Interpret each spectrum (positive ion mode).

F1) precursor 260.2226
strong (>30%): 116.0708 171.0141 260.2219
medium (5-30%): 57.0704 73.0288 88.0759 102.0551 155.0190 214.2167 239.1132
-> Composition C14H30NO3+; not identified further. Retention time: 242 s.
Assigned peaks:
- 260.2219 C14H30NO3+ (precursor)
- 214.2167 C13H28NO+ loss of CH2O2
- 116.0708 C5H10NO2+
- 102.0551 C4H8NO2+
- 88.0759 C4H10NO+
- 73.0288 C3H5O2+
- 57.0704 C4H9+

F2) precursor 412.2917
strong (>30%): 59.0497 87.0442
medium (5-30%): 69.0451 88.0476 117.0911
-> C19H42NO8+; most likely C19H38O8 as [M+NH4]+. No structure assigned. Retention time: 242 s.
Assigned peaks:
- 117.0911 C6H13O2+
- 87.0442 C4H7O2+
- 59.0497 C3H7O+

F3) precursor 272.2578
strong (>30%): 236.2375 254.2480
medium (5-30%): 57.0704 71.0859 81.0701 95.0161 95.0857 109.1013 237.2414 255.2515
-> C16H34NO2+; most likely C16H33NO2 as [M+H]+. No structure assigned. Retention time: 242 s.
Assigned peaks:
- 254.2480 C16H32NO+ loss of H2O
- 236.2375 C16H30N+ loss of 2 H2O
- 109.1013 C8H13+
- 95.0857 C7H11+
- 81.0701 C6H9+
- 71.0859 C5H11+
- 57.0704 C4H9+

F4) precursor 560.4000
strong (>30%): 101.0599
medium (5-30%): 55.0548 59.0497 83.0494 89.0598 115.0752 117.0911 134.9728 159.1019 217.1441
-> C26H58NO11+; most likely C26H54O11 as [M+NH4]+. No structure assigned. Retention time: 246 s.
Assigned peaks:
- 217.1441 C11H21O4+
- 159.1019 C8H15O3+
- 117.0911 C6H13O2+
- 115.0752 C6H11O2+
- 101.0599 C5H9O2+
- 89.0598 C4H9O2+
- 83.0494 C5H7O+
- 59.0497 C3H7O+
- 55.0548 C4H7+

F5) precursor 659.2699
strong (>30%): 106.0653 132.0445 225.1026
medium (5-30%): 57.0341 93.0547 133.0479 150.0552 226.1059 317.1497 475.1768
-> C35H39N4O9+; most likely C35H38N4O9 as [M+H]+. No structure assigned. Retention time: 250 s.
Assigned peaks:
- 475.1768 C28H27O7+
- 317.1497 C17H21N2O4+
- 225.1026 C14H13N2O+
- 150.0552 C8H8NO2+
- 132.0445 C8H6NO+
- 106.0653 C7H8N+
- 93.0547 C3H9O3+
- 57.0341 C3H5O+
Structure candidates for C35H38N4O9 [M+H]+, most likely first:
- 20% O=C(Nc1ccc(Cc2ccc(NC(=O)OCC(O)CO)cc2)cc1)Nc1ccc(Cc2ccc(NC(=O)OCC(O)CO)cc2)cc1 (in silico)
- 80% not listed

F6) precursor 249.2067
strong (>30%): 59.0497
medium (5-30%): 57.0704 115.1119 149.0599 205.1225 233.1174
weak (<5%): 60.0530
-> C13H29O4+; most likely C13H28O4 as [M+H]+. No structure assigned. Retention time: 251 s.
Assigned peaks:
- 115.1119 C7H15O+
- 59.0497 C3H7O+
- 57.0704 C4H9+
Structure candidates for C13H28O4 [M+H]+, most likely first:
- 8% Tri(propylene glycol) butyl ether, CCCCOCC(C)OCC(C)OCC(C)O
- 4% 2-[2-(2-butoxypropoxy)propoxy]propan-1-ol, CCCCOC(C)COC(C)COC(C)CO
- 4% 3-[3-(3-butoxypropoxy)propoxy]propan-1-ol, CCCCOCCCOCCCOCCCO
- 84% not listed

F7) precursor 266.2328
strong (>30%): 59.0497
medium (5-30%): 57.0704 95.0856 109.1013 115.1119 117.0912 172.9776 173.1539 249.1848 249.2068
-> C13H32NO4+; most likely C13H28O4 as [M+NH4]+. No structure assigned. Retention time: 252 s.
Assigned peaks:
- 249.2068 C13H29O4+ loss of NH3
- 173.1539 C10H21O2+ loss of C3H11NO2
- 117.0912 C6H13O2+
- 115.1119 C7H15O+
- 109.1013 C8H13+
- 95.0856 C7H11+
- 59.0497 C3H7O+
- 57.0704 C4H9+
Structure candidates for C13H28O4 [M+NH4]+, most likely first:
- 7% 3-[3-(3-butoxypropoxy)propoxy]propan-1-ol, CCCCOCCCOCCCOCCCO
- 3% Tri(propylene glycol) butyl ether, CCCCOCC(C)OCC(C)OCC(C)O
- 90% not listed

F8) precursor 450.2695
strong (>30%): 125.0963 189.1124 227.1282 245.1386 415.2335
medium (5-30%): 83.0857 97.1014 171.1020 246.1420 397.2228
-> Best ion formula, uncertain: C21H40NO9+. Retention time: 254 s.
Assigned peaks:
- 415.2335 C21H35O8+ loss of H2O + NH3
- 397.2228 C21H33O7+ loss of 2 H2O + NH3
- 245.1386 C12H21O5+
- 227.1282 C12H19O4+
- 189.1124 C9H17O4+
- 171.1020 C9H15O3+
- 125.0963 C8H13O+
- 97.1014 C7H13+
- 83.0857 C6H11+

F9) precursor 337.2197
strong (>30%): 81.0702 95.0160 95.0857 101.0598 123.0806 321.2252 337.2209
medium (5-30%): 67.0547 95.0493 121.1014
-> Precursor ion composition C20H33O2S+; no structure assigned. Retention time: 256 s.
Assigned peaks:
- 337.2209 C20H33O2S+ (precursor)
- 123.0806 C8H11O+
- 121.1014 C9H13+
- 101.0598 C5H9O2+
- 95.0857 C7H11+
- 95.0493 C6H7O+
- 95.0160 C2H7O2S+
- 81.0702 C6H9+
- 67.0547 C5H7+

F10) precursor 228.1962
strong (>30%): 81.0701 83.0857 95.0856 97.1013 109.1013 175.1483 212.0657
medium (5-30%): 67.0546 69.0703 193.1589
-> Composition C13H26NO2+; not identified further. Retention time: 256 s.
Assigned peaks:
- 193.1589 C13H21O+ loss of H2O + NH3
- 175.1483 C13H19+ loss of 2 H2O + NH3
- 109.1013 C8H13+
- 97.1013 C7H13+
- 95.0856 C7H11+
- 83.0857 C6H11+
- 81.0701 C6H9+
- 69.0703 C5H9+
- 67.0546 C5H7+

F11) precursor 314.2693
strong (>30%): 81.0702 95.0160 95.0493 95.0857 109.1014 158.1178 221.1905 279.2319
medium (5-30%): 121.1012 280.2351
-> Composition C18H36NO3+; not identified further. Retention time: 257 s.
Assigned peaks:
- 279.2319 C18H31O2+ loss of H2O + NH3
- 221.1905 C15H25O+ loss of C3H11NO2
- 158.1178 C8H16NO2+
- 121.1012 C9H13+
- 109.1014 C8H13+
- 95.0857 C7H11+
- 95.0493 C6H7O+
- 81.0702 C6H9+

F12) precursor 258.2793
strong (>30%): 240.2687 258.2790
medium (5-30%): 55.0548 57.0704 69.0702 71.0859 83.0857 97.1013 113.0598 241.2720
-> C16H36NO+; most likely C16H35NO as [M+H]+. No structure assigned. Retention time: 258 s.
Assigned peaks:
- 258.2790 C16H36NO+ (precursor)
- 240.2687 C16H34N+ loss of H2O
- 97.1013 C7H13+
- 83.0857 C6H11+
- 71.0859 C5H11+
- 69.0702 C5H9+
- 57.0704 C4H9+
- 55.0548 C4H7+
Structure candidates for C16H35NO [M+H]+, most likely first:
- 22% 1-aminohexadecan-2-ol, CCCCCCCCCCCCCCC(O)CN
- 3% CCCCCCCCCCCCC(O)CCCN (in silico)
- 75% not listed

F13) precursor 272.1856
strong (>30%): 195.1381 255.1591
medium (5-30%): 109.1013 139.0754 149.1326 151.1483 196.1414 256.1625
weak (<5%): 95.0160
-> C14H26NO4+; most likely C14H22O4 as [M+NH4]+. No structure assigned. Retention time: 261 s.
Assigned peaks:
- 255.1591 C14H23O4+ loss of NH3
- 195.1381 C12H19O2+ loss of C2H7NO2
- 151.1483 C11H19+
- 149.1326 C11H17+
- 139.0754 C8H11O2+
- 109.1013 C8H13+
Structure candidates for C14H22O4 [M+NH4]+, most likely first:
- 17% CCC1(C(C)C)OC(=O)C(=C(C)OC(C)=O)C1C
- 6% CC(C)(C)CC(C)(C)C1=CC(=O)OC1CC(=O)O
- 5% CCC1(CC)OC(=O)C(=C(C)OC(C)=O)C1(C)C
- 72% not listed

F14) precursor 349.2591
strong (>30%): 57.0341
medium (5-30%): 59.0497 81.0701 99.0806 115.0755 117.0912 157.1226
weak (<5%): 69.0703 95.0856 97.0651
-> Composition C18H37O6+; not identified further. Retention time: 262 s.
Assigned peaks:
- 157.1226 C9H17O2+
- 117.0912 C6H13O2+
- 115.0755 C6H11O2+
- 99.0806 C6H11O+
- 97.0651 C6H9O+
- 95.0856 C7H11+
- 81.0701 C6H9+
- 69.0703 C5H9+
- 59.0497 C3H7O+
- 57.0341 C3H5O+

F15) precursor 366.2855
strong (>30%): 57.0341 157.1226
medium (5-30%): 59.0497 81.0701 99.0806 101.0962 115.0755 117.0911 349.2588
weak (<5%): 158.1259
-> C18H40NO6+; most likely C18H36O6 as [M+NH4]+. No structure assigned. Retention time: 263 s.
Assigned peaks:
- 349.2588 C18H37O6+ loss of NH3
- 157.1226 C9H17O2+
- 117.0911 C6H13O2+
- 115.0755 C6H11O2+
- 101.0962 C6H13O+
- 99.0806 C6H11O+
- 81.0701 C6H9+
- 59.0497 C3H7O+
- 57.0341 C3H5O+
Structure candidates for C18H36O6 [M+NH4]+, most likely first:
- 38% C=CCOCC(C)OCC(C)OCC(C)OCC(C)OCC(C)O
- 17% C=CCOC(C)COC(C)COC(C)COC(C)COC(C)CO
- 16% CC1COC(C)COC(C)COC(C)COC(C)COC(C)CO1
- 29% not listed

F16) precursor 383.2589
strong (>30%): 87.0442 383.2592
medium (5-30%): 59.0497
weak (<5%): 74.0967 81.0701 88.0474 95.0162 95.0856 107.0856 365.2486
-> The ion is best explained as C25H35O3+. Retention time: 264 s.
Assigned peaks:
- 383.2592 C25H35O3+ (precursor)
- 365.2486 C25H33O2+ loss of H2O
- 107.0856 C8H11+
- 95.0856 C7H11+
- 87.0442 C4H7O2+
- 81.0701 C6H9+
- 59.0497 C3H7O+

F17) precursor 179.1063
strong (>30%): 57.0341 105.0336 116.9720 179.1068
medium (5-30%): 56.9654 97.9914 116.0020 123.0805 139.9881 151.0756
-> C11H15O2+; most likely C11H14O2 as [M+H]+. No structure assigned. Retention time: 265 s.
Assigned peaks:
- 179.1068 C11H15O2+ (precursor)
- 151.0756 C9H11O2+ loss of C2H4
- 123.0805 C8H11O+ loss of C3H4O
- 105.0336 C7H5O+ loss of C4H10O
- 57.0341 C3H5O+

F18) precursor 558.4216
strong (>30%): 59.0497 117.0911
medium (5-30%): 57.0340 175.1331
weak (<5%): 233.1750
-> [M+NH4]+ of C27H56O10: PPG (9), CC(O)COC(C)COC(C)COC(C)COC(C)COC(C)COC(C)COC(C)COC(C)CO. Retention time: 266 s.
Assigned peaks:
- 233.1750 C12H25O4+
- 175.1331 C9H19O3+
- 117.0911 C6H13O2+
- 59.0497 C3H7O+
- 57.0340 C3H5O+
Structure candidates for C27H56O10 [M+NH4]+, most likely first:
- 97% PPG (9), CC(O)COC(C)COC(C)COC(C)COC(C)COC(C)COC(C)COC(C)COC(C)CO
- 3% not listed

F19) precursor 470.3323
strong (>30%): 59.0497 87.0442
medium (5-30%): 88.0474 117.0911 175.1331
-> C22H48NO9+; most likely C22H44O9 as [M+NH4]+. No structure assigned. Retention time: 266 s.
Assigned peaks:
- 175.1331 C9H19O3+
- 117.0911 C6H13O2+
- 87.0442 C4H7O2+
- 59.0497 C3H7O+

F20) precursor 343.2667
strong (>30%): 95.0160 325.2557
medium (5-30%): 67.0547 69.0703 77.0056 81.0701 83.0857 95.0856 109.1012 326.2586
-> Best ion formula, uncertain: C20H39O2S+. Retention time: 267 s.
Assigned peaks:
- 325.2557 C20H37OS+ loss of H2O
- 109.1012 C8H13+
- 95.0856 C7H11+
- 95.0160 C2H7O2S+
- 83.0857 C6H11+
- 81.0701 C6H9+
- 77.0056 C2H5OS+
- 69.0703 C5H9+
- 67.0547 C5H7+

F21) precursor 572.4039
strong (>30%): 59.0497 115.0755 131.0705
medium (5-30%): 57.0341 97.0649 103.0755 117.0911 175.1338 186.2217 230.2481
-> Composition C27H58NO11+; not identified further. Retention time: 272 s.
Assigned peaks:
- 230.2481 C14H32NO+
- 186.2217 C12H28N+
- 175.1338 C9H19O3+
- 131.0705 C6H11O3+
- 117.0911 C6H13O2+
- 115.0755 C6H11O2+
- 103.0755 C5H11O2+
- 97.0649 C6H9O+
- 59.0497 C3H7O+
- 57.0341 C3H5O+

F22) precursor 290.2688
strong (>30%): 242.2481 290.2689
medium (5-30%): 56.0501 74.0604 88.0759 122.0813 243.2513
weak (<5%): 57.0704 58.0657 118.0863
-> Composition C16H36NO3+; not identified further. Retention time: 274 s.
Assigned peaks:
- 290.2689 C16H36NO3+ (precursor)
- 242.2481 C15H32NO+ loss of CH4O2
- 122.0813 C4H12NO3+
- 118.0863 C5H12NO2+
- 88.0759 C4H10NO+
- 74.0604 C3H8NO+
- 58.0657 C3H8N+
- 57.0704 C4H9+
- 56.0501 C3H6N+

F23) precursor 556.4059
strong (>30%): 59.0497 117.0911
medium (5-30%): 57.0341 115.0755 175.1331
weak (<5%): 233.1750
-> C27H58NO10+; most likely C27H54O10 as [M+NH4]+. No structure assigned. Retention time: 275 s.
Assigned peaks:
- 233.1750 C12H25O4+
- 175.1331 C9H19O3+
- 117.0911 C6H13O2+
- 115.0755 C6H11O2+
- 59.0497 C3H7O+
- 57.0341 C3H5O+
Structure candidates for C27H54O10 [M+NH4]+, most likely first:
- 11% CC(O)COC(C)COC(C)COC(C)COC(C)COC(C)COC(C)COC(C)COCC1CO1 (in silico)
- 3% CC(CO)OCC(C)OCC(C)OCC(C)OCC(C)OCC(C)OCC(C)OCC(C)OCC1CO1 (in silico)
- 86% not listed

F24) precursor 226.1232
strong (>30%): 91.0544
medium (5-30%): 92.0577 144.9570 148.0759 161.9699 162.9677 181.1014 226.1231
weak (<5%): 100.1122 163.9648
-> Composition C15H16NO+; not identified further. Likely class: Benzene and substituted derivatives. Retention time: 275 s.
Assigned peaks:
- 226.1231 C15H16NO+ (precursor)
- 181.1014 C14H13+ loss of CH3NO
- 148.0759 C9H10NO+ loss of C6H6
- 91.0544 C7H7+

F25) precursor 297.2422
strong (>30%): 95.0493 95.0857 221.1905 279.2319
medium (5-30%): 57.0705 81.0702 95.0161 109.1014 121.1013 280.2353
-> Composition C18H33O3+; not identified further. Retention time: 276 s.
Assigned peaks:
- 279.2319 C18H31O2+ loss of H2O
- 221.1905 C15H25O+ loss of C3H8O2
- 121.1013 C9H13+
- 109.1014 C8H13+
- 95.0857 C7H11+
- 95.0493 C6H7O+
- 81.0702 C6H9+
- 57.0705 C4H9+
Structure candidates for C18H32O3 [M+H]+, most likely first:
- 10% CCCCCCCCCCC(=O)CCC(=O)CCC(C)=O (in silico)
- 3% octadecane-3,6,9-trione, CCCCCCCCCC(=O)CCC(=O)CCC(=O)CC
- 87% not listed

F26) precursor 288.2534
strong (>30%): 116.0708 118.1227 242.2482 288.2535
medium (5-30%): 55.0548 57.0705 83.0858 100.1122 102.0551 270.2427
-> Composition C16H34NO3+; not identified further. Retention time: 278 s.
Assigned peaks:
- 288.2535 C16H34NO3+ (precursor)
- 270.2427 C16H32NO2+ loss of H2O
- 242.2482 C15H32NO+ loss of CH2O2
- 118.1227 C6H16NO+
- 116.0708 C5H10NO2+
- 102.0551 C4H8NO2+
- 100.1122 C6H14N+
- 83.0858 C6H11+
- 57.0705 C4H9+
- 55.0548 C4H7+

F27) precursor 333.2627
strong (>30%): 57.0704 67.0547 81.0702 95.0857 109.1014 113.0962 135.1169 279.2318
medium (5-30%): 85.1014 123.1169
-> C18H37O5+; most likely C18H36O5 as [M+H]+. No structure assigned. Likely class: Fatty Acyls. Retention time: 279 s.
Assigned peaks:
- 279.2318 C18H31O2+ loss of 3 H2O
- 135.1169 C10H15+
- 123.1169 C9H15+
- 113.0962 C7H13O+
- 109.1014 C8H13+
- 95.0857 C7H11+
- 85.1014 C6H13+
- 81.0702 C6H9+
- 67.0547 C5H7+
- 57.0704 C4H9+
Structure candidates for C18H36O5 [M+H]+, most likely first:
- 5% CCCCCC(O)C(O)CC(O)CCCCCCCCC(=O)O (in silico)
- 4% 9,10,13-trihydroxystearic acid, CCCCCC(O)CCC(O)C(O)CCCCCCCC(=O)O
- 3% 9,12,13-trihydroxyoctadecanoic acid, CCCCCC(O)C(O)CCC(O)CCCCCCCC(=O)O (in silico)
- 88% not listed

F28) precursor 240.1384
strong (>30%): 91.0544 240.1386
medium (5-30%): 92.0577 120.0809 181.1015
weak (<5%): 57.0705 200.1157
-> C16H18NO+; most likely C16H17NO as [M+H]+. No structure assigned. Retention time: 280 s.
Assigned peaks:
- 240.1386 C16H18NO+ (precursor)
- 181.1015 C14H13+ loss of C2H5NO
- 120.0809 C8H10N+
- 91.0544 C7H7+
- 57.0705 C4H9+
Structure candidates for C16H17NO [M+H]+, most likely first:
- 46% N,N-dibenzylacetamide, CC(=O)N(Cc1ccccc1)Cc1ccccc1
- 54% not listed

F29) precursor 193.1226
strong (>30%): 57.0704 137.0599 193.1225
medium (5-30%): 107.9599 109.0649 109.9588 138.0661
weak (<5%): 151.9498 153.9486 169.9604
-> C12H17O2+; most likely C12H16O2 as [M+H]+. No structure assigned. Retention time: 281 s.
Assigned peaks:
- 193.1225 C12H17O2+ (precursor)
- 137.0599 C8H9O2+ loss of C4H8
- 109.0649 C7H9O+ loss of C5H8O
- 57.0704 C4H9+

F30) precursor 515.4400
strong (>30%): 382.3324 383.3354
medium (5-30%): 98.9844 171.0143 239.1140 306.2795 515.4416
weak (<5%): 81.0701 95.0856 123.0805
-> Unassigned. Retention time: 285 s.

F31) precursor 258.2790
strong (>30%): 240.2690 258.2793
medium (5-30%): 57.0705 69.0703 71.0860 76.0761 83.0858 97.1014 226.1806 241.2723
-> C16H36NO+; most likely C16H35NO as [M+H]+. No structure assigned. Retention time: 285 s.
Assigned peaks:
- 258.2793 C16H36NO+ (precursor)
- 240.2690 C16H34N+ loss of H2O
- 97.1014 C7H13+
- 83.0858 C6H11+
- 76.0761 C3H10NO+
- 71.0860 C5H11+
- 69.0703 C5H9+
- 57.0705 C4H9+
Structure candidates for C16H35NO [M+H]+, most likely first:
- 22% 1-aminohexadecan-2-ol, CCCCCCCCCCCCCCC(O)CN
- 3% CCCCCCCCCCCCC(O)CCCN (in silico)
- 75% not listed

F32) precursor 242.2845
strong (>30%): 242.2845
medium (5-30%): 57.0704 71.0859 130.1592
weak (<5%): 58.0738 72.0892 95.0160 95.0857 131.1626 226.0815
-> Composition C16H36N+; not identified further. Retention time: 285 s.
Assigned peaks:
- 242.2845 C16H36N+ (precursor)
- 130.1592 C8H20N+
- 71.0859 C5H11+
- 57.0704 C4H9+

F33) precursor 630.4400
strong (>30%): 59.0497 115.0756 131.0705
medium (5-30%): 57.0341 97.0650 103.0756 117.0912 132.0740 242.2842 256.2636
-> C30H64NO12+; most likely C30H60O12 as [M+NH4]+. No structure assigned. Retention time: 287 s.
Assigned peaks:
- 256.2636 C16H34NO+
- 242.2842 C16H36N+
- 131.0705 C6H11O3+
- 117.0912 C6H13O2+
- 115.0756 C6H11O2+
- 103.0756 C5H11O2+
- 97.0650 C6H9O+
- 59.0497 C3H7O+
- 57.0341 C3H5O+
Structure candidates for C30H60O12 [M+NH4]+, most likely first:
- 11% CC(O)COC(C)COC(C)COC(C)COC(C)COC(C)COC(C)COC(C)COC(C)COC(C)C(=O)O (in silico)
- 4% CC(O)COC(C)COC(C)COC(C)COC(C)COC(C)COC(C)COC(C)COC(C)COCCC(=O)O
- 85% not listed

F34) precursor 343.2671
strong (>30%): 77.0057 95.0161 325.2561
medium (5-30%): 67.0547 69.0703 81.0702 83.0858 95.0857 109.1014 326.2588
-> Best ion formula, uncertain: C20H39O2S+. Retention time: 287 s.
Assigned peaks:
- 325.2561 C20H37OS+ loss of H2O
- 109.1014 C8H13+
- 95.0857 C7H11+
- 95.0161 C2H7O2S+
- 83.0858 C6H11+
- 81.0702 C6H9+
- 77.0057 C2H5OS+
- 69.0703 C5H9+
- 67.0547 C5H7+

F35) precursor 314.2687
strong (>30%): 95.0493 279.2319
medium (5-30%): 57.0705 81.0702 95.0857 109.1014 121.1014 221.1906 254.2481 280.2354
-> Composition C18H36NO3+; not identified further. Retention time: 290 s.
Assigned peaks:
- 279.2319 C18H31O2+ loss of H2O + NH3
- 254.2481 C16H32NO+ loss of C2H4O2
- 221.1906 C15H25O+ loss of C3H11NO2
- 121.1014 C9H13+
- 109.1014 C8H13+
- 95.0857 C7H11+
- 95.0493 C6H7O+
- 81.0702 C6H9+
- 57.0705 C4H9+

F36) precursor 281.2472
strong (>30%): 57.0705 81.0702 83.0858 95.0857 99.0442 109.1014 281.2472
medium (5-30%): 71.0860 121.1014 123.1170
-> Composition C18H33O2+; not identified further. Retention time: 291 s.
Assigned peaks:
- 281.2472 C18H33O2+ (precursor)
- 123.1170 C9H15+
- 121.1014 C9H13+
- 109.1014 C8H13+
- 99.0442 C5H7O2+
- 95.0857 C7H11+
- 83.0858 C6H11+
- 81.0702 C6H9+
- 71.0860 C5H11+
- 57.0705 C4H9+
Structure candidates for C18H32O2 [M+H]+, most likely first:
- 6% octadec-9-ene-2,5-dione, CCCCCCCCC=CCCCC(=O)CCC(C)=O
- 94% not listed

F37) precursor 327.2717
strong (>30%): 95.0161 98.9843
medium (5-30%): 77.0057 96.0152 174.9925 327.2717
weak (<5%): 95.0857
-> No annotation. Retention time: 291 s.

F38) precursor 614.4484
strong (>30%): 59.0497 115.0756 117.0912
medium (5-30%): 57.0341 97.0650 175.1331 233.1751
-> C30H64NO11+; most likely C30H60O11 as [M+NH4]+. No structure assigned. Likely class: Organooxygen compounds. Retention time: 292 s.
Assigned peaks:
- 233.1751 C12H25O4+
- 175.1331 C9H19O3+
- 117.0912 C6H13O2+
- 115.0756 C6H11O2+
- 97.0650 C6H9O+
- 59.0497 C3H7O+
- 57.0341 C3H5O+
Structure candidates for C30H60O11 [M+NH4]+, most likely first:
- 16% CC(O)COC(C)COC(C)COC(C)COC(C)COC(C)COC(C)COC(C)COC(C)COCC1CO1 (in silico)
- 6% CC(CO)OCC(C)OCC(C)OCC(C)OCC(C)OCC(C)OCC(C)OCC(C)OCC(C)OCC1CO1 (in silico)
- 78% not listed

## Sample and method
Instrument: Q Exactive
Preparation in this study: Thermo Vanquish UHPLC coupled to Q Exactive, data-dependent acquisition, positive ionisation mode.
Method: Q Exactive, Vanquish, DDA, positive mode
Data set: cyclic peptide 94NPD2 - positive mode
